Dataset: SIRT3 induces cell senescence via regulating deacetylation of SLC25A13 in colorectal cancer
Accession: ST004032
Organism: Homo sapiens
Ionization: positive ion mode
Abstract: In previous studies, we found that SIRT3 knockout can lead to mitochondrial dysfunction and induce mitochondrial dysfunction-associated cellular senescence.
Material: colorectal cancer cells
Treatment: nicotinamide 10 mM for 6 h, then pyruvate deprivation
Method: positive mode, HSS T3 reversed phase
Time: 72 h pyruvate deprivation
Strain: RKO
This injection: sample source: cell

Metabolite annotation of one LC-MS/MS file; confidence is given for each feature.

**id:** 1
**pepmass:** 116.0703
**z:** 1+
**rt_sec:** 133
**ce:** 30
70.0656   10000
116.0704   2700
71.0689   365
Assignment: Ion formula C5H10NO2+; adduct and structure open. Likely class: Carboxylic acids and derivatives.
Peak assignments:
- 116.0704 C5H10NO2+ precursor
- 70.0656 C4H8N+ loss of CH2O2
Structure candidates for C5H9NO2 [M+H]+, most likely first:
- Proline, O=C(O)C1CCCN1 0.32
- 2-amino-3-methylbut-3-enoic acid, C=C(C)C(N)C(=O)O 0.04
- something else 0.64

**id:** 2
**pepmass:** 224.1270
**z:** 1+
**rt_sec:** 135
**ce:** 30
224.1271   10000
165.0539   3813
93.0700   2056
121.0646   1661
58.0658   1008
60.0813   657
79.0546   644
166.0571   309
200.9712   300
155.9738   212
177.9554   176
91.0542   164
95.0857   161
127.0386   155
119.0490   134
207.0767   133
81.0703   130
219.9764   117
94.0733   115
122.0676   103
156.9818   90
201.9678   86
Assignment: Ion formula C12H18NO3+; adduct and structure open.
Peak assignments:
- 224.1271 C12H18NO3+ precursor
- 165.0539 C9H9O3+ loss of C3H9N
- 127.0386 C6H7O3+ loss of C6H11N
- 121.0646 C8H9O+
- 95.0857 C7H11+
- 93.0700 C7H9+
- 91.0542 C7H7+
- 79.0546 C6H7+
- 60.0813 C3H10N+
- 58.0658 C3H8N+

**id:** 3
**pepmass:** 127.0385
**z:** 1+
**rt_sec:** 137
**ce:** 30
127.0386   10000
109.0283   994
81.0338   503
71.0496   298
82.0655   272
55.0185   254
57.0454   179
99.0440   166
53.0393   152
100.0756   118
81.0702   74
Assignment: Ion formula C6H7O3+; adduct and structure open.
Peak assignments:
- 127.0386 C6H7O3+ precursor
- 109.0283 C6H5O2+ loss of H2O
- 99.0440 C5H7O2+ loss of CO
- 81.0338 C5H5O+ loss of CH2O2
- 71.0496 C4H7O+ loss of C2O2
- 55.0185 C3H3O+ loss of C3H4O2
- 53.0393 C4H5+ loss of C2H2O3

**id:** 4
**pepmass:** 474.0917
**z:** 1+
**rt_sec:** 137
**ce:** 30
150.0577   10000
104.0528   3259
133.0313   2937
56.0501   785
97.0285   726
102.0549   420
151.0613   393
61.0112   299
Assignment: No confident match or formula.

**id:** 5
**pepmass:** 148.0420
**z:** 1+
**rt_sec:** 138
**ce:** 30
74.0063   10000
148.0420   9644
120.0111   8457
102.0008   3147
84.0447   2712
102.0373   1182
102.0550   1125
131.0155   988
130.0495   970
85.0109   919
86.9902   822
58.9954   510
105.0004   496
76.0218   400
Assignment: Ion formula C5H10NO2S+; adduct and structure open. Likely class: Carboxylic acids and derivatives.
Peak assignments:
- 148.0420 C5H10NO2S+ precursor
- 131.0155 C5H7O2S+ loss of NH3
- 120.0111 C3H6NO2S+ loss of C2H4
- 105.0004 C3H5O2S+ loss of C2H5N
- 102.0550 C4H8NO2+ loss of CH2S
- 102.0373 C4H8NS+ loss of CH2O2
- 102.0008 C3H4NOS+ loss of C2H6O
- 86.9902 C3H3OS+ loss of C2H7NO
- 85.0109 C4H5S+ loss of CH5NO2
- 84.0447 C4H6NO+ loss of CH4OS
- 76.0218 C2H6NS+ loss of C3H4O2
- 74.0063 C2H4NS+ loss of C3H6O2
- 58.9954 C2H3S+ loss of C3H7NO2

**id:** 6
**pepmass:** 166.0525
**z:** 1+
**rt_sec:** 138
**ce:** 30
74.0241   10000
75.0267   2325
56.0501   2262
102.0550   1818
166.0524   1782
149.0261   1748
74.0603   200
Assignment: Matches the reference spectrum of Methionine sulfoxide. Formula C5H11NO3S, ion [M+H]+, structure CS(=O)CCC(N)C(=O)O. Class: Organic acids and derivatives > Carboxylic acids and derivatives.
Peak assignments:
- 166.0524 C5H12NO3S+ precursor
- 149.0261 C5H9O3S+ loss of NH3
- 102.0550 C4H8NO2+ (piece *CCC(N)C(=O)O)
- 74.0603 C3H8NO+ loss of C2H4O2S
- 74.0241 C2H4NO2+ loss of C3H8OS
- 56.0501 C3H6N+

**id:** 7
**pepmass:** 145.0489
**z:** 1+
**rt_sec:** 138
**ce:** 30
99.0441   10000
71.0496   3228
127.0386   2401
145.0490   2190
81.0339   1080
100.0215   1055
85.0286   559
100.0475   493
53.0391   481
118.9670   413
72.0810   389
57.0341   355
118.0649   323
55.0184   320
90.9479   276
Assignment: Ion formula C6H9O4+; adduct and structure open.
Peak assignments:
- 145.0490 C6H9O4+ precursor
- 127.0386 C6H7O3+ loss of H2O
- 99.0441 C5H7O2+ loss of CH2O2
- 85.0286 C4H5O2+ loss of C2H4O2
- 81.0339 C5H5O+ loss of CH2O2 + H2O
- 71.0496 C4H7O+ loss of C2H2O3
- 53.0391 C4H5+ loss of C2H4O4

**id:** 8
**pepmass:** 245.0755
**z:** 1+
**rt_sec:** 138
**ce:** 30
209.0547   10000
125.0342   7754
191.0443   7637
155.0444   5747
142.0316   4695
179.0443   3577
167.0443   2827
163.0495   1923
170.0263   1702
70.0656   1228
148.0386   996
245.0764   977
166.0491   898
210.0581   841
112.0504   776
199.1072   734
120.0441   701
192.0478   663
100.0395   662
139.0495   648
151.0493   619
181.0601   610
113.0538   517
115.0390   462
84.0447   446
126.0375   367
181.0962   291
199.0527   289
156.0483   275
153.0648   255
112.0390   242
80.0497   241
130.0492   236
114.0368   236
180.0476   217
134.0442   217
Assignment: [M+H]+ of Pseudouridine (C9H12N2O6); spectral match. O=c1[nH]cc(C2OC(CO)C(O)C2O)c(=O)[nH]1. Compound class: Nucleosides, nucleotides, and analogues > Nucleoside and nucleotide analogues.
Peak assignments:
- 245.0764 C9H13N2O6+ precursor
- 209.0547 C9H9N2O4+ loss of 2 H2O
- 191.0443 C9H7N2O3+ loss of 3 H2O
- 181.0601 C8H9N2O3+ loss of CH2O2 + H2O
- 179.0443 C8H7N2O3+ loss of CH6O3
- 167.0443 C7H7N2O3+ loss of C2H6O3
- 166.0491 C8H8NO3+ loss of CH5NO3
- 163.0495 C8H7N2O2+ loss of CH6O4
- 155.0444 C6H7N2O3+ loss of C3H6O3
- 153.0648 C7H9N2O2+ loss of C2H4O4
- 151.0493 C7H7N2O2+ loss of C2H6O4
- 148.0386 C8H6NO2+ loss of CH7NO4
- 139.0495 C6H7N2O2+
- 125.0342 C5H5N2O2+
- 120.0441 C7H6NO+
- 112.0390 C5H6NO2+
- 100.0395 C4H6NO2+
- 84.0447 C4H6NO+
- 80.0497 C5H6N+

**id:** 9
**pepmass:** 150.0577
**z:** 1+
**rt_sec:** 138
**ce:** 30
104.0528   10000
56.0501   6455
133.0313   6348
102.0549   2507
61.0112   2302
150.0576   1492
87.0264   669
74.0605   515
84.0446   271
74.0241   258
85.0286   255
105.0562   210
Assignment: Putatively Methionine (C5H11NO2S, [M+H]+): CSCCC(N)C(=O)O. Class: Organic acids and derivatives / Carboxylic acids and derivatives. Possibly an in-source product of 4.
Peak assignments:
- 150.0576 C5H12NO2S+ precursor
- 133.0313 C5H9O2S+ loss of NH3
- 104.0528 C4H10NS+ loss of CH2O2
- 102.0549 C4H8NO2+ loss of CH4S
- 87.0264 C4H7S+ loss of CH5NO2
- 85.0286 C4H5O2+ loss of CH7NS
- 84.0446 C4H6NO+ loss of CH6OS
- 74.0605 C3H8NO+ loss of C2H4OS
- 74.0241 C2H4NO2+ loss of C3H8S
- 61.0112 C2H5S+ loss of C3H7NO2
- 56.0501 C3H6N+ loss of C2H6O2S

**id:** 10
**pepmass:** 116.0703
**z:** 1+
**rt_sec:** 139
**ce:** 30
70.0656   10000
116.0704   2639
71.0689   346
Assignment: Ion formula C5H10NO2+; adduct and structure open. Likely class: Carboxylic acids and derivatives.
Peak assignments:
- 116.0704 C5H10NO2+ precursor
- 70.0656 C4H8N+ loss of CH2O2
Structure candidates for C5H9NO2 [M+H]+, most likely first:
- Proline, O=C(O)C1CCCN1 0.32
- 2-amino-3-methylbut-3-enoic acid, C=C(C)C(N)C(=O)O 0.03
- something else 0.65

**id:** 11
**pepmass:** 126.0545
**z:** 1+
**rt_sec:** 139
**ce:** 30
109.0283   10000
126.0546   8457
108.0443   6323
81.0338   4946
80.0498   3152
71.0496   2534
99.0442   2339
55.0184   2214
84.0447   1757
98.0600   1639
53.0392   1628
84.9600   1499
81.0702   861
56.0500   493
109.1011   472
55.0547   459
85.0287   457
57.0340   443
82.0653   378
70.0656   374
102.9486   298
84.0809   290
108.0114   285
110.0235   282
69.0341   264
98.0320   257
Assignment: Ion formula C6H8NO2+; adduct and structure open. Possibly formed in the source.
Peak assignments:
- 126.0546 C6H8NO2+ precursor
- 109.0283 C6H5O2+ loss of NH3
- 108.0443 C6H6NO+ loss of H2O
- 99.0442 C5H7O2+ loss of HCN
- 98.0600 C5H8NO+ loss of CO
- 85.0287 C4H5O2+ loss of C2H3N
- 84.0447 C4H6NO+ loss of C2H2O
- 81.0338 C5H5O+ loss of CH3NO
- 80.0498 C5H6N+ loss of CH2O2
- 71.0496 C4H7O+ loss of C2HNO
- 57.0340 C3H5O+ loss of C3H3NO
- 56.0500 C3H6N+ loss of C3H2O2
- 55.0547 C4H7+ loss of C2HNO2
- 55.0184 C3H3O+ loss of C3H5NO
- 53.0392 C4H5+ loss of C2H3NO2

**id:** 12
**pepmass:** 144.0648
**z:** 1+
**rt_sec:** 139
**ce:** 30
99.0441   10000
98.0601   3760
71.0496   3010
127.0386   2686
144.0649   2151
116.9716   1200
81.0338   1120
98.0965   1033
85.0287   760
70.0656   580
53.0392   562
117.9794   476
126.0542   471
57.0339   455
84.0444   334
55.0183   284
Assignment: Ion formula C6H10NO3+; adduct and structure open.
Peak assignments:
- 144.0649 C6H10NO3+ precursor
- 127.0386 C6H7O3+ loss of NH3
- 99.0441 C5H7O2+ loss of CH3NO
- 85.0287 C4H5O2+ loss of C2H5NO
- 81.0338 C5H5O+ loss of CH5NO2
- 71.0496 C4H7O+ loss of C2H3NO2
- 57.0339 C3H5O+ loss of C3H5NO2
- 53.0392 C4H5+ loss of C2H5NO3

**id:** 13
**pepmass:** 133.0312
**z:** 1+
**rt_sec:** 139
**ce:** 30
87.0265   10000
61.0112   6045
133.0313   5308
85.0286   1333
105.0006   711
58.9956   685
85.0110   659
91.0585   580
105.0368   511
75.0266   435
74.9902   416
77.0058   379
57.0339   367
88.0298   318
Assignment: Ion C5H9O2S+, likely [M+H]+ of C5H8O2S; structure open. Likely class: Lactones.
Peak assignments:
- 133.0313 C5H9O2S+ precursor
- 105.0368 C4H9OS+ loss of CO
- 105.0006 C3H5O2S+ loss of C2H4
- 87.0265 C4H7S+ loss of CH2O2
- 85.0286 C4H5O2+ loss of CH4S
- 85.0110 C4H5S+ loss of CH4O2
- 75.0266 C3H7S+ loss of C2H2O2
- 74.9902 C2H3OS+ loss of C3H6O
- 61.0112 C2H5S+ loss of C3H4O2
- 58.9956 C2H3S+ loss of C3H6O2
Structure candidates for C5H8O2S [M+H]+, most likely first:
- 3-methylsulfanyloxolan-2-one, CSC1CCOC1=O 0.42
- something else 0.58

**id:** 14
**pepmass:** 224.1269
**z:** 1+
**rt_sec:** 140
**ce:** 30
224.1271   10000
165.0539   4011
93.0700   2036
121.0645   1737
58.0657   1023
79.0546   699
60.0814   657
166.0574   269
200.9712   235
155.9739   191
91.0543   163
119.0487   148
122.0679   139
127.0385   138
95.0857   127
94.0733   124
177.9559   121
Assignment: Ion formula C12H18NO3+; adduct and structure open.
Peak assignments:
- 224.1271 C12H18NO3+ precursor
- 165.0539 C9H9O3+ loss of C3H9N
- 121.0645 C8H9O+
- 93.0700 C7H9+
- 91.0543 C7H7+
- 79.0546 C6H7+
- 60.0814 C3H10N+
- 58.0657 C3H8N+

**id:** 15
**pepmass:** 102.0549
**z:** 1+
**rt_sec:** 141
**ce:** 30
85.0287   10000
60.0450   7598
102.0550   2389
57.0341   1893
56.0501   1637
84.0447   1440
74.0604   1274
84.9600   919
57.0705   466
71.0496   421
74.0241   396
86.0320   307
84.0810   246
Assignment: Ion formula C4H8NO2+; adduct and structure open. Possibly formed in the source.
Peak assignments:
- 102.0550 C4H8NO2+ precursor
- 85.0287 C4H5O2+ loss of NH3
- 84.0447 C4H6NO+ loss of H2O
- 74.0604 C3H8NO+ loss of CO
- 60.0450 C2H6NO+ loss of C2H2O
- 57.0341 C3H5O+ loss of CH3NO
- 56.0501 C3H6N+ loss of CH2O2

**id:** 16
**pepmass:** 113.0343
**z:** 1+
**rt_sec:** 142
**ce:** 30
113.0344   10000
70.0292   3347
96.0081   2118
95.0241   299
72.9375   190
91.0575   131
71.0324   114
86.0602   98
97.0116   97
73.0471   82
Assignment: Ion C4H5N2O2+, likely [M+H]+ of C4H4N2O2; structure open. Likely class: Diazines.
Peak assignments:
- 113.0344 C4H5N2O2+ precursor
- 96.0081 C4H2NO2+ loss of NH3
- 95.0241 C4H3N2O+ loss of H2O
- 70.0292 C3H4NO+ loss of HNCO
Structure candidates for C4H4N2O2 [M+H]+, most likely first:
- Uracil, O=c1cc[nH]c(=O)[nH]1 0.39
- something else 0.61

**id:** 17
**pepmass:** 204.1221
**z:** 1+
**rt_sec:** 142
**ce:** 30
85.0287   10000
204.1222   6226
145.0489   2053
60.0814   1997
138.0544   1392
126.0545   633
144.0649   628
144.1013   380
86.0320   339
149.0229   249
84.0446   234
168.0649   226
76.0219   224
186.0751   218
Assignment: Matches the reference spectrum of Acetylcarnitine. Formula C9H18NO4, ion [M]+, structure CC(=O)OC(CC(=O)O)C[N+](C)(C)C. (Lipids and lipid-like molecules > Fatty Acyls).
Peak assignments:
- 204.1222 C9H18NO4+ precursor
- 145.0489 C6H9O4+ (piece *CC(CC(=O)O)OC(C)=O)
- 144.1013 C7H14NO2+ loss of C2H4O2
- 85.0287 C4H5O2+ acylcarnitine marker
- 60.0814 C3H10N+ protonated trimethylamine

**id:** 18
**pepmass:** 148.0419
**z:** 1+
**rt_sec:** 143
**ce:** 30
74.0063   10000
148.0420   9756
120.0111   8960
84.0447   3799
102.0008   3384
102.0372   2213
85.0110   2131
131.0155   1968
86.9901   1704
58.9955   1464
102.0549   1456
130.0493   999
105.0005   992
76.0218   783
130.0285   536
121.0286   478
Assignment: Ion formula C5H10NO2S+; adduct and structure open. Likely class: Carboxylic acids and derivatives.
Peak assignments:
- 148.0420 C5H10NO2S+ precursor
- 131.0155 C5H7O2S+ loss of NH3
- 120.0111 C3H6NO2S+ loss of C2H4
- 105.0005 C3H5O2S+ loss of C2H5N
- 102.0549 C4H8NO2+ loss of CH2S
- 102.0372 C4H8NS+ loss of CH2O2
- 102.0008 C3H4NOS+ loss of C2H6O
- 86.9901 C3H3OS+ loss of C2H7NO
- 85.0110 C4H5S+ loss of CH5NO2
- 84.0447 C4H6NO+ loss of CH4OS
- 76.0218 C2H6NS+ loss of C3H4O2
- 74.0063 C2H4NS+ loss of C3H6O2
- 58.9955 C2H3S+ loss of C3H7NO2
